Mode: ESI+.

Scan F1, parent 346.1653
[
153.9257;70
149.0601;1000 <C9H9O2+>
131.0703;81 <C6H11O3+>
123.0807;227 <C8H11O+>
121.1018;90 <C9H13+>
115.0753;90 <C6H11O2+>
113.0599;121 <C6H9O2+>
111.0807;135 <C7H11O+>
109.1014;113 <C8H13+>
107.0858;76 <C8H11+>
105.0335;84 <C7H5O+>
103.9527;70
101.0602;76 <C5H9O2+>
99.0441;188 <C5H7O2+>
97.0647;150 <C6H9O+>
95.0858;79 <C7H11+>
55.0549;98 <C4H7+>
]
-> Ion formula C19H24NO5+; adduct and structure open. It comes off at 318 s.

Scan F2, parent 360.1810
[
164.0792;239
163.0757;1000 <C10H11O2+>
149.0599;225 <C9H9O2+>
123.0804;39
121.1023;31
115.0755;32
113.0601;61 <C6H9O2+>
111.0806;57 <C7H11O+>
109.1013;32
106.0371;50
105.0338;423 <C7H5O+>
99.0443;94 <C5H7O2+>
97.0649;99 <C6H9O+>
71.0496;34
57.0340;36
]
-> Ion formula C20H26NO5+; adduct and structure open. It comes off at 318 s.

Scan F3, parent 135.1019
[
89.0599;153 <C4H9O2+ (C2H6O lost)>
73.0652;1000 <C4H9O+ (C2H6O2 lost)>
64.9277;52
]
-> Ion formula C6H15O3+; adduct and structure open. It comes off at 312 s.
Candidates for C6H14O3 [M+H]+, with the chance of each: 21% 2-(2-Ethoxyethoxy)ethanol, CCOCCOCCO | 79% something else

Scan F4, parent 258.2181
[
227.1755;54 <C12H23N2O2+ (CH5N lost)>
200.1846;45
199.1812;429 <C11H23N2O+ (C2H5NO lost)>
145.1340;327 <C7H17N2O+>
87.1001;37
86.0967;1000 <C5H12N+>
]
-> Likely formula C13H27N3O2 ([M+H]+, ion C13H28N3O2+). It comes off at 119 s.
Candidates for C13H27N3O2 [M+H]+, with the chance of each: 10% CNC(=O)C(CC(C)C)NC(=O)C(N)CC(C)C | 4% CNC(=O)C(NC(=O)C(N)CC(C)C)C(C)(C)C | 86% something else

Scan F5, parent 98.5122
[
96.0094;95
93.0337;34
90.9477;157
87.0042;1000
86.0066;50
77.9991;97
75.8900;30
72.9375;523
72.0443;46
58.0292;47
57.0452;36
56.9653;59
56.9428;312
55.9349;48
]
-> No confident match or formula. It comes off at 172 s.

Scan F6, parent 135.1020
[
97.0082;37
91.0544;72
90.9477;100
89.0598;181 <C4H9O2+ (C2H6O lost)>
79.0544;33
73.0652;1000 <C4H9O+ (C2H6O2 lost)>
73.0287;89 <C3H5O2+ (C3H10O lost)>
59.0497;527 <C3H7O+ (C3H8O2 lost)>
55.9349;145
]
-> Likely formula C6H14O3 ([M+H]+, ion C6H15O3+). It comes off at 35 s.

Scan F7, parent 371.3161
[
147.0656;419 <C6H11O4+>
130.0581;38
129.0550;1000 <C6H9O3+>
111.0443;877 <C6H7O2+>
101.0599;511 <C5H9O2+>
83.0495;76 <C5H7O+>
71.0859;218 <C5H11+>
57.0704;210 <C4H9+ (*CCCC)>
55.0547;38 <C4H7+>
]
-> Di(2-ethylhexyl) adipate, C22H42O4, [M+H]+, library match (level 2). SMILES CCCCC(CC)COC(=O)CCCCC(=O)OCC(CC)CCCC. It comes off at 487 s.

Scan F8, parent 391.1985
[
254.1135;46 <C11H16N3O4+>
219.1132;169 <C12H15N2O2+>
191.1184;239 <C11H15N2O+>
174.0960;67
173.0926;1000 <C7H13N2O3+>
149.0237;463 <C8H5O3+>
127.0870;46 <C6H11N2O+>
120.0812;398 <C8H10N+>
116.0709;657 <C5H10NO2+>
86.0966;39
71.0860;48 <C5H11+>
70.0656;176 <C4H8N+>
57.0705;48 <C4H9+>
]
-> Likely formula C19H26N4O5 ([M+H]+, ion C19H27N4O5+). Likely class: Polypeptides. It comes off at 123 s.
Candidates for C19H26N4O5 [M+H]+, with the chance of each: 22% CC(NC(=O)C(N)Cc1ccccc1)C(=O)NCC(=O)N1CCCC1C(=O)O (in silico) | 78% something else

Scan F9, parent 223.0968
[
177.0552;151 <C10H9O3+ (C2H6O lost)>
159.9695;83
150.0269;45
149.0237;1000 <C8H5O3+ (C4H10O lost)>
141.9591;207
113.9640;153
]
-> Best structure, with high confidence: Diethyl phthalate, CCOC(=O)c1ccccc1C(=O)OCC (C12H14O4, [M+H]+). It comes off at 276 s.
Candidates for C12H14O4 [M+H]+, with the chance of each: 93% Diethyl phthalate, CCOC(=O)c1ccccc1C(=O)OCC | 7% something else

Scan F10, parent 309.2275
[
117.0913;115 <C6H13O2+>
59.0497;1000 <C3H7O+>
57.0341;107 <C3H5O+>
]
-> Likely formula C15H32O6 ([M+H]+, ion C15H33O6+). It comes off at 193 s.
Candidates for C15H32O6 [M+H]+, with the chance of each: 28% PPG (5), CC(O)COC(C)COC(C)COC(C)COC(C)CO | 8% CC(O)COCC(C)OC(C)COCC(C)OC(C)CO | 4% CC(O)COC(C)COCC(C)OCC(C)OCC(C)O | 3% OCCCOCCCOCCCOCCCOCCCO | 57% something else

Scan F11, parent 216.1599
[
199.1527;63
199.1346;66
199.0451;88
198.1864;83
198.1494;1000 <C11H20NO2+ (H2O lost)>
181.1389;57
181.1229;309 <C11H17O2+ (H2O + NH3 lost)>
180.1387;197 <C11H18NO+ (2 H2O lost)>
170.1551;148 <C10H20NO+ (CH2O2 lost)>
163.1120;138 <C11H15O+ (2 H2O + NH3 lost)>
155.0704;68
153.1280;160 <C10H17O+ (CH5NO2 lost)>
152.1439;273 <C10H18N+ (CH2O2 + H2O lost)>
141.0912;105 <C8H13O2+ (C3H9NO lost)>
135.1170;413 <C10H15+ (CH7NO3 lost)>
123.0807;91 <C8H11O+ (C3H11NO2 lost)>
121.1014;124 <C9H13+ (C2H9NO3 lost)>
111.0808;78 <C7H11O+>
111.0443;68 <C6H7O2+>
109.1015;62 <C8H13+>
107.0858;75 <C8H11+>
99.0442;122 <C5H7O2+>
97.0651;238 <C6H9O+>
95.0855;86 <C7H11+>
93.0700;82 <C7H9+>
81.0702;87 <C6H9+>
79.0546;54 <C6H7+>
69.0704;114 <C5H9+>
]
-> Likely formula C11H21NO3 ([M+H]+, ion C11H22NO3+). It comes off at 197 s.
Candidates for C11H21NO3 [M+H]+, with the chance of each: 19% 11-amino-11-oxoundecanoic acid, NC(=O)CCCCCCCCCC(=O)O (in silico) | 3% 11-amino-2-oxoundecanoic acid, NCCCCCCCCCC(=O)C(=O)O | 78% something else

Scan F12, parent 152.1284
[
135.1019;326 <C6H15O3+ (NH3 lost)>
134.0608;37
134.0026;32
130.0174;75
129.0207;143
124.0760;44
117.0910;94 <C6H13O2+ (H2O + NH3 lost)>
112.0064;46
111.0103;39
107.9599;100
102.0221;32
101.0255;37
93.0699;64
89.8596;30
89.0600;338 <C4H9O2+ (C2H9NO lost)>
84.0113;33
73.0651;1000 <C4H9O+ (C2H9NO2 lost)>
59.0734;210
59.0495;69 <C3H7O+ (C3H11NO2 lost)>
58.0656;149
]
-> Ion formula C6H18NO3+; adduct and structure open. It comes off at 49 s.

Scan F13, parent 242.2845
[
242.2846;1000 <C16H36N+ precursor>
177.9799;33
165.1292;24
159.9693;67
131.9748;35
130.1594;134 <C8H20N+>
115.9798;24
97.0652;35
95.0848;20
71.0860;199 <C5H11+>
57.0704;170 <C4H9+>
52.9282;15
]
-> Ion formula C16H36N+; adduct and structure open. Likely class: Organonitrogen compounds. It comes off at 286 s.

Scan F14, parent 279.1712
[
204.0441;129
166.0867;82 <C9H12NO2+>
156.0121;62
149.0236;59 <C8H5O3+>
132.1023;30
125.0602;59 <C7H9O2+>
124.0872;56
121.0845;35
120.0811;1000 <C8H10N+>
115.0756;160 <C6H11O2+>
101.0598;30
97.0651;132 <C6H9O+>
86.0966;742 <C5H12N+>
]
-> Likely formula C15H22N2O3 ([M+H]+, ion C15H23N2O3+). Likely class: Carboxylic acids and derivatives. It comes off at 154 s.

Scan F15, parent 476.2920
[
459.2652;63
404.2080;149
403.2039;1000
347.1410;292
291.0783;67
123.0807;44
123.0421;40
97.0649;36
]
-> No annotation. It comes off at 459 s.

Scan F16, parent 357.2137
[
244.1296;162 <C10H18N3O4+>
187.1084;219 <C8H15N2O3+>
185.1290;140 <C9H17N2O2+>
183.0774;150 <C8H11N2O3+>
174.0958;35
173.0926;1000 <C7H13N2O3+>
157.1336;202 <C8H17N2O+>
155.0821;210 <C7H11N2O2+>
129.1027;83 <C6H13N2O+>
127.0873;74 <C6H11N2O+>
116.0710;633 <C5H10NO2+>
86.0967;430 <C5H12N+>
72.0812;67 <C4H10N+>
70.0656;472 <C4H8N+>
]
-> Likely formula C16H28N4O5 ([M+H]+, ion C16H29N4O5+). It comes off at 66 s.
Candidates for C16H28N4O5 [M+H]+, with the chance of each: 10% CC(C)CC(NC(=O)C(C)N)C(=O)NCC(=O)N1CCCC1C(=O)O (in silico) | 90% something else

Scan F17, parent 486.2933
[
371.3562;42
327.2415;49
286.0496;31
285.1996;50
284.1975;719 <C14H26N3O3+>
253.1927;54 <C14H25N2O2+>
242.1506;95 <C11H20N3O3+>
227.1764;313 <C12H23N2O2+>
225.1965;85 <C13H25N2O+>
203.1039;91 <C8H15N2O4+>
199.1811;556 <C11H23N2O+>
197.1296;43 <C10H17N2O2+>
184.1545;34
171.1131;91 <C8H15N2O2+>
171.0767;73 <C7H11N2O3+>
143.1184;51 <C7H15N2O+>
143.0818;33
133.0694;50
132.0659;913 <C5H10NO3+>
129.0662;56 <C5H9N2O2+>
127.0867;36
120.0811;45 <C8H10N+>
101.0714;34
86.0967;1000 <C5H12N+>
86.0603;162 <C4H8NO+>
72.0811;62 <C4H10N+>
71.0689;93
70.0656;590 <C4H8N+>
]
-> Likely formula C22H39N5O7 ([M+H]+, ion C22H40N5O7+). It comes off at 140 s.

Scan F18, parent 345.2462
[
345.2471;106 <C19H37O3S+ precursor>
197.0792;36
177.0585;42 <C7H13O3S+>
164.0798;64
163.0753;47
159.0474;133 <C7H11O2S+>
137.0578;60
123.0813;33
123.0415;55
121.1019;47 <C9H13+>
120.9958;1000 <C3H5O3S+>
113.0600;56 <C6H9O2+>
109.1017;34
109.0652;37
107.0861;40
102.9851;570 <C3H3O2S+>
101.0600;32
99.0440;70 <C5H7O2+>
97.1013;41 <C7H13+>
97.0650;76 <C6H9O+>
90.9765;50
89.9730;33
87.0265;218 <C4H7S+>
85.1014;207 <C6H13+>
73.0287;185 <C3H5O2+>
71.0858;331 <C5H11+>
69.0702;34
57.0704;428 <C4H9+>
]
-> Tentative composition C19H37O3S+. It comes off at 412 s.

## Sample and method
Organism or sample type: Homo sapiens
MS platform: Q Exactive
Study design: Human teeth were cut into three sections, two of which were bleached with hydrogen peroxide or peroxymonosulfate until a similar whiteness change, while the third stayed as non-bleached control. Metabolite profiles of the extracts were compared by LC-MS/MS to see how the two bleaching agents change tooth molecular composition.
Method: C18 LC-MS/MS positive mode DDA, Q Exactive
Material: tooth crown (enamel and dentin)
Treatment: no bleaching (control)
Study: phase 3 300 human teeth samples
